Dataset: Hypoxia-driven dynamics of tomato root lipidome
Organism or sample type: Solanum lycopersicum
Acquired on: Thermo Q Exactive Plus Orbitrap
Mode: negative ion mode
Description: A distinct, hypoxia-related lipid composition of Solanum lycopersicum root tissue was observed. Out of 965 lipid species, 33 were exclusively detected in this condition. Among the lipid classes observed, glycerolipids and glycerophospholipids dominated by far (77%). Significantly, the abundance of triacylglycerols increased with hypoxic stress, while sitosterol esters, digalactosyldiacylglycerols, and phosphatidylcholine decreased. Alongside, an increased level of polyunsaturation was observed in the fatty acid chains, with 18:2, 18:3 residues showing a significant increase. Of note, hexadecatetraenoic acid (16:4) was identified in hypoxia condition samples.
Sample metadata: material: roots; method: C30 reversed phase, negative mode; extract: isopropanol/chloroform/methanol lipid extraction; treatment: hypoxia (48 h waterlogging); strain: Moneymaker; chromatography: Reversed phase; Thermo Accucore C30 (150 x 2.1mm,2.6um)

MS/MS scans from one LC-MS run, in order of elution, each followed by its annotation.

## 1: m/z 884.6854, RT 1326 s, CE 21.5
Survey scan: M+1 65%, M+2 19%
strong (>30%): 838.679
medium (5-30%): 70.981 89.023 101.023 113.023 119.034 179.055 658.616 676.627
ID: Ion formula C50H94NO11-; adduct and structure open. Class: Sphingolipids.
Annotated peaks: 838.679 = C49H92NO9- (loss of CH2O2); 676.627 = C43H82NO4-; 658.616 = C43H80NO3-; 179.055 = C6H11O6-

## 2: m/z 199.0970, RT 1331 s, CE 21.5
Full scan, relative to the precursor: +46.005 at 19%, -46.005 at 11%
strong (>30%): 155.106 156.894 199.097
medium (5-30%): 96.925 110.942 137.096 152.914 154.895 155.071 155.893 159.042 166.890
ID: Not annotated.

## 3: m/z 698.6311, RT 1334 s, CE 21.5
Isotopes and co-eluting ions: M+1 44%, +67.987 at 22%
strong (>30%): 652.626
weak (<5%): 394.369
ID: Ion formula C42H84NO6-; adduct and structure open. Class: Sphingolipids.
Annotated peaks: 652.626 = C41H82NO4- (loss of CH2O2); 394.369 = C25H48NO2-

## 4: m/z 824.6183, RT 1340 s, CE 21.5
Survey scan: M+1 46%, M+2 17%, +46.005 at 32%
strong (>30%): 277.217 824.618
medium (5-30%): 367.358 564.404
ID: phosphatidylethanolamine; PE 18:3_24:0; C47H88NO8P; [M-H]-.
Annotated peaks: 824.618 = C47H87NO8P- (precursor); 564.404 = C29H59NO7P-; 367.358 = C24H47O2-; 277.217 = C18H29O2-

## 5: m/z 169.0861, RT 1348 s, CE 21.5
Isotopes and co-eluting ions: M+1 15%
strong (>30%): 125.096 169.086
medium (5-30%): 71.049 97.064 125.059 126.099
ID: No annotation.

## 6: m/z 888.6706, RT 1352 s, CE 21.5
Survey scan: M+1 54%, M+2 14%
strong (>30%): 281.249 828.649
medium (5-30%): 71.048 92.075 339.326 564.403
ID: [M+HCOO]- of PC 18:1_22:0, C48H94NO8P (rule-based lipid annotation).
Annotated peaks: 828.649 = C47H91NO8P- (loss of C2H4O2); 564.403 = C29H59NO7P-; 339.326 = C22H43O2-; 281.249 = C18H33O2-

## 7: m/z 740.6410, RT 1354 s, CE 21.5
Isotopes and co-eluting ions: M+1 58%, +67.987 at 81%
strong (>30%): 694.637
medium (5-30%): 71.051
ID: Ion formula C44H86NO7-; adduct and structure open. Class: Sphingolipids.
Annotated peaks: 694.637 = C43H84NO5- (loss of CH2O2); 71.051 = C4H7O-

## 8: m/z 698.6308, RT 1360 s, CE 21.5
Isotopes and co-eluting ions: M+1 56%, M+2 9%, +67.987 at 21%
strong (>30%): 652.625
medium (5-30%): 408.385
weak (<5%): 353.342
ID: Ion formula C42H84NO6-; adduct and structure open. Class: Sphingolipids.
Annotated peaks: 652.625 = C41H82NO4- (loss of CH2O2); 408.385 = C26H50NO2-; 353.342 = C23H45O2-

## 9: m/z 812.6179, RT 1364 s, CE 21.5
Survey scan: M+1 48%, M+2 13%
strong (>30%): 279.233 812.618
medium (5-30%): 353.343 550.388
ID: Level 3: PE 18:2_23:0 | C46H88NO8P | [M-H]-. Double-bond positions are not determined.
Annotated peaks: 812.618 = C46H87NO8P- (precursor); 550.388 = C28H57NO7P-; 353.343 = C23H45O2-; 279.233 = C18H31O2-

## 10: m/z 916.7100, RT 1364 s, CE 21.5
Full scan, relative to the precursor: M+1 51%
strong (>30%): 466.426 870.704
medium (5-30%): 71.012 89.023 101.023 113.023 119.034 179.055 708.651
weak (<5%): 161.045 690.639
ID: Ion formula C51H98NO12-; adduct and structure open. Class: Sphingolipids.
Annotated peaks: 870.704 = C50H96NO10- (loss of CH2O2); 708.651 = C44H86NO5-; 690.639 = C44H84NO4-; 466.426 = C29H56NO3-; 179.055 = C6H11O6-

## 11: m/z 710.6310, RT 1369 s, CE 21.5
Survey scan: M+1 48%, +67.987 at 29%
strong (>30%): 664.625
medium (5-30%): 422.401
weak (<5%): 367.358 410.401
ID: Ion formula C43H84NO6-; adduct and structure open. Class: Sphingolipids.
Annotated peaks: 664.625 = C42H82NO4- (loss of CH2O2); 422.401 = C27H52NO2-; 410.401 = C26H52NO2-; 367.358 = C24H47O2-

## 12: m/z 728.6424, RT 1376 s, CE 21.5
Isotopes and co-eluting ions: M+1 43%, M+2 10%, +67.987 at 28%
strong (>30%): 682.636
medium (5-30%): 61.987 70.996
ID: Ion formula C43H86NO7-; adduct and structure open. Class: Sphingolipids.
Annotated peaks: 682.636 = C42H84NO5- (loss of CH2O2)

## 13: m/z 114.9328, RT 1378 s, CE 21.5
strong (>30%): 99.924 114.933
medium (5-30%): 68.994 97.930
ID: No annotation.

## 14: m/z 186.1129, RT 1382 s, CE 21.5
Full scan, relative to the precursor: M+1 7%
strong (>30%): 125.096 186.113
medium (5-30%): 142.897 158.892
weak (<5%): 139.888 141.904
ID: Not annotated.

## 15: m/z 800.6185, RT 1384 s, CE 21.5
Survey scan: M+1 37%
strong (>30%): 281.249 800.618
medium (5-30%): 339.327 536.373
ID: Lipid: PE 18:1_22:0 (C45H88NO8P, [M-H]-).
Annotated peaks: 800.618 = C45H87NO8P- (precursor); 536.373 = C27H55NO7P-; 339.327 = C22H43O2-; 281.249 = C18H33O2-

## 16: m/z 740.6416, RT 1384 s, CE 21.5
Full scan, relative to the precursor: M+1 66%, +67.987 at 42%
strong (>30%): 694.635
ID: Ion formula C44H86NO7-; adduct and structure open. Class: Sphingolipids.
Annotated peaks: 694.635 = C43H84NO5- (loss of CH2O2)

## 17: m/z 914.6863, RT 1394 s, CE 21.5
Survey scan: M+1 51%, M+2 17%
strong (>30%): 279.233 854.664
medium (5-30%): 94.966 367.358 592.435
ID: phosphatidylcholine; PC 18:2_24:0; C50H96NO8P; [M+HCOO]-.
Annotated peaks: 854.664 = C49H93NO8P- (loss of C2H4O2); 592.435 = C31H63NO7P-; 367.358 = C24H47O2-; 279.233 = C18H31O2-

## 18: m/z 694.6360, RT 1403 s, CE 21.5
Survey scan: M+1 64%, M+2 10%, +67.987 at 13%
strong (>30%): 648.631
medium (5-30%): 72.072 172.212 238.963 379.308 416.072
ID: Ion formula C43H84NO5-; adduct and structure open. Class: Sphingolipids.
Annotated peaks: 648.631 = C42H82NO3- (loss of CH2O2)

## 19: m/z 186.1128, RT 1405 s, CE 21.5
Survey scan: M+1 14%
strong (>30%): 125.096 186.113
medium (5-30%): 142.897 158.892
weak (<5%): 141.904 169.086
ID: Unknown.

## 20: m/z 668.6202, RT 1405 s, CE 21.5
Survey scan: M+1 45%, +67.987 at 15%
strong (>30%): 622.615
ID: Ion formula C41H82NO5-; adduct and structure open. Class: Sphingolipids.
Annotated peaks: 622.615 = C40H80NO3- (loss of CH2O2)

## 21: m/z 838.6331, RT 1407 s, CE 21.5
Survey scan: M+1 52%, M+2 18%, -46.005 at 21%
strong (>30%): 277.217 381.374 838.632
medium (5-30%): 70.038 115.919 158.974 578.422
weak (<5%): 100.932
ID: Level 3: PE 18:3_25:0 | C48H90NO8P | [M-H]-.
Annotated peaks: 838.632 = C48H89NO8P- (precursor); 381.374 = C25H49O2-; 277.217 = C18H29O2-

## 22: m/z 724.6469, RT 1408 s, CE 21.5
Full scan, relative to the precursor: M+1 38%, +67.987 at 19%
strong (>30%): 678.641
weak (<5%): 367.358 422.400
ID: Ion formula C44H86NO6-; adduct and structure open. Class: Sphingolipids.
Annotated peaks: 678.641 = C43H84NO4- (loss of CH2O2); 422.400 = C27H52NO2-; 367.358 = C24H47O2-
